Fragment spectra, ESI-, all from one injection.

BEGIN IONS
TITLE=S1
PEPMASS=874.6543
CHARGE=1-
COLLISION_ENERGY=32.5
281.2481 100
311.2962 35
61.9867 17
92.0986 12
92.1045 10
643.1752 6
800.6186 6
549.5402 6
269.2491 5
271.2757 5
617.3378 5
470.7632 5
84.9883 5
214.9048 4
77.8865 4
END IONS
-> Head-group and chain ions give phosphatidylcholine: PC 18:1_20:0, C46H90NO8P, [M+CH3COO]-. Retention time: 3.5 min.
Peaks:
- 281.2481 = C18H33O2-

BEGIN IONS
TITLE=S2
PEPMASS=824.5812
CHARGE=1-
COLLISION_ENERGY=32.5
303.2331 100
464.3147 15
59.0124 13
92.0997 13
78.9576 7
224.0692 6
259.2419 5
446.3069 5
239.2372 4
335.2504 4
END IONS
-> C44H80NO7P, [M+CH3COO]-: PC O-36:5 or an isomer (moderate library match). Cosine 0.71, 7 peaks. Retention time: 3.4 min.
Peaks:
- 224.0692 = C7H15NO5P-
- 239.2372 = C16H31O-
- 259.2419 = C19H31-
- 303.2331 = C20H31O2-
- 464.3147 = C23H47NO6P-

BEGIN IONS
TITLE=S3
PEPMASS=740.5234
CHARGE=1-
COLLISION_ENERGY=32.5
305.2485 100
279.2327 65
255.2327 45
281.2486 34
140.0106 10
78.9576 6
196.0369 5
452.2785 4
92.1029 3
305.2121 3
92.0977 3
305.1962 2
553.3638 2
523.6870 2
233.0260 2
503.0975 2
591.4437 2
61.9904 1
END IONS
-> phosphatidylethanolamine; PE 36:3; C41H76NO8P; [M-H]-. Retention time: 3.4 min.
Peaks:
- 140.0106 = C2H7NO4P-
- 196.0369 = C5H11NO5P-
- 255.2327 = C16H31O2-
- 279.2327 = C18H31O2-
- 281.2486 = C18H33O2-
- 305.2485 = C20H33O2-
- 452.2785 = C21H43NO7P-

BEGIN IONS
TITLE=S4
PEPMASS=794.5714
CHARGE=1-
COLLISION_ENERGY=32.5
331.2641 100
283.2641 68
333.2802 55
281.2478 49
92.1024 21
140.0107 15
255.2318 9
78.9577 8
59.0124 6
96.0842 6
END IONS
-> Fragments are those of a phosphatidylethanolamine. Mass fits PE 40:4, C45H82NO8P, as [M-H]-. Retention time: 3.5 min.
Peaks:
- 140.0107 = C2H7NO4P-
- 255.2318 = C16H31O2-
- 281.2478 = C18H33O2-
- 283.2641 = C18H35O2-
- 331.2641 = C22H35O2-

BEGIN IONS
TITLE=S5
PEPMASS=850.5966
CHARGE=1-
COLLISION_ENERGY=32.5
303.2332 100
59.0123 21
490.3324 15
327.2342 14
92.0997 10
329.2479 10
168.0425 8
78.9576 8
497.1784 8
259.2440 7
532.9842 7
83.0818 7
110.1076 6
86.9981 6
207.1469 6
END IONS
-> [M+CH3COO]- of PC O-38:6, C46H82NO7P. Confidence 0.95. Retention time: 3.4 min.
Peaks:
- 168.0425 = C4H11NO4P-
- 303.2332 = C20H31O2-
- 329.2479 = C22H33O2-

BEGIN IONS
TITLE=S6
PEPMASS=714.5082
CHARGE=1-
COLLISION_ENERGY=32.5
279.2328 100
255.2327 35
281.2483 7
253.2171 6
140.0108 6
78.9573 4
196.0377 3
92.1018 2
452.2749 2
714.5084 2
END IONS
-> phosphatidylethanolamine; PE 16:0_18:2; C39H74NO8P; [M-H]-. Chain lengths come from the fragments; sn-positions and double-bond positions are open. Retention time: 3.3 min.
Peaks:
- 140.0108 = C2H7NO4P-
- 253.2171 = C16H29O2-
- 255.2327 = C16H31O2-
- 279.2328 = C18H31O2-
- 281.2483 = C18H33O2-
- 714.5084 = C39H73NO8P- (precursor)

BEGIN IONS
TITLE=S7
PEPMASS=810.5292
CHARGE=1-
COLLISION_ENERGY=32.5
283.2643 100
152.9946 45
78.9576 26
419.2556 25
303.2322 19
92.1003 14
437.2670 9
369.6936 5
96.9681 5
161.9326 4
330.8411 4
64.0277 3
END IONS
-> The ion is C44H77NO10P-. Likely class: Glycerophospholipids. Confidence 0.96. Retention time: 3.4 min.
Peaks:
- 152.9946 = C3H6O5P-
- 283.2643 = C18H35O2-
- 303.2322 = C20H31O2-
- 419.2556 = C21H40O6P-
- 437.2670 = C21H42O7P-

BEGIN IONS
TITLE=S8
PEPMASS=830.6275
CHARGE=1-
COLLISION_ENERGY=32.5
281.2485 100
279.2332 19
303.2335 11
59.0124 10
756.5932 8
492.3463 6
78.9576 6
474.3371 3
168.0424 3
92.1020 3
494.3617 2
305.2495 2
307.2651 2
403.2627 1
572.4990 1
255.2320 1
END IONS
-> Likely formula C44H86NO7P ([M+CH3COO]-, ion C46H89NO9P-). Likely class: Glycerophospholipids. Confidence 0.94. Retention time: 3.5 min.
Peaks:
- 279.2332 = C18H31O2-
- 281.2485 = C18H33O2-

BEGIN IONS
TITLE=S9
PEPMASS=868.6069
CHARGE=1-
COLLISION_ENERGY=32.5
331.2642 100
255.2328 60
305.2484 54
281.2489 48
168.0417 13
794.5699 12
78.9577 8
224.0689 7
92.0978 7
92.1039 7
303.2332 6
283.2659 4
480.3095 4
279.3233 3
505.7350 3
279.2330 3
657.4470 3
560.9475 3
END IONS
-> [M+CH3COO]- of PC 38:4, C46H84NO8P (rule-based lipid annotation). Retention time: 3.4 min.
Peaks:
- 168.0417 = C4H11NO4P-
- 224.0689 = C7H15NO5P-
- 255.2328 = C16H31O2-
- 305.2484 = C20H33O2-
- 331.2642 = C22H35O2-
- 794.5699 = C45H81NO8P- loss of C3H6O2

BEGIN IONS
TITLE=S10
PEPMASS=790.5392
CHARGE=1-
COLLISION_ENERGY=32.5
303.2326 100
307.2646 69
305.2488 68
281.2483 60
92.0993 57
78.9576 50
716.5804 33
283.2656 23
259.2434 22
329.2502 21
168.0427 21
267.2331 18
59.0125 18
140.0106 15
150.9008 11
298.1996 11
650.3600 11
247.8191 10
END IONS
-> Fragments are those of a phosphatidylethanolamine. Mass fits PE 40:6, C45H78NO8P, as [M-H]-. Sum composition; the individual chains are not resolved. Retention time: 3.4 min.
Peaks:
- 140.0106 = C2H7NO4P-
- 168.0427 = C4H11NO4P-
- 259.2434 = C19H31-
- 267.2331 = C17H31O2-
- 281.2483 = C18H33O2-
- 303.2326 = C20H31O2-

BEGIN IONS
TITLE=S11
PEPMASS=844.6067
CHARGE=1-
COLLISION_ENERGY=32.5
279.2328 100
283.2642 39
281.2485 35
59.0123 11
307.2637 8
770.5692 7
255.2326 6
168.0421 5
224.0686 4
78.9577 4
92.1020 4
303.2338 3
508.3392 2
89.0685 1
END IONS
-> Lipid: PC 36:2 (C44H84NO8P, [M+CH3COO]-). Sum composition; the individual chains are not resolved. Retention time: 3.4 min.
Peaks:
- 168.0421 = C4H11NO4P-
- 224.0686 = C7H15NO5P-
- 255.2326 = C16H31O2-
- 279.2328 = C18H31O2-
- 281.2485 = C18H33O2-
- 283.2642 = C18H35O2-
- 307.2637 = C20H35O2-
- 770.5692 = C43H81NO8P- loss of C3H6O2

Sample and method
Organism: Homo sapiens
Instrument: Thermo Q Exactive Orbitrap
Study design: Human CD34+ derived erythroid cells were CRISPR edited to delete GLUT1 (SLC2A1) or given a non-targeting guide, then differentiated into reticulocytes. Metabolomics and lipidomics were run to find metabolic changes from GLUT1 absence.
Extract: MeOH:MeCN:H2O (5:3:2)
Material: cultured CD34+-derived reticulocytes
Method: lipidomics, negative mode
Dataset: Complete absence of GLUT1 does not impair human terminal erythroid differentiation
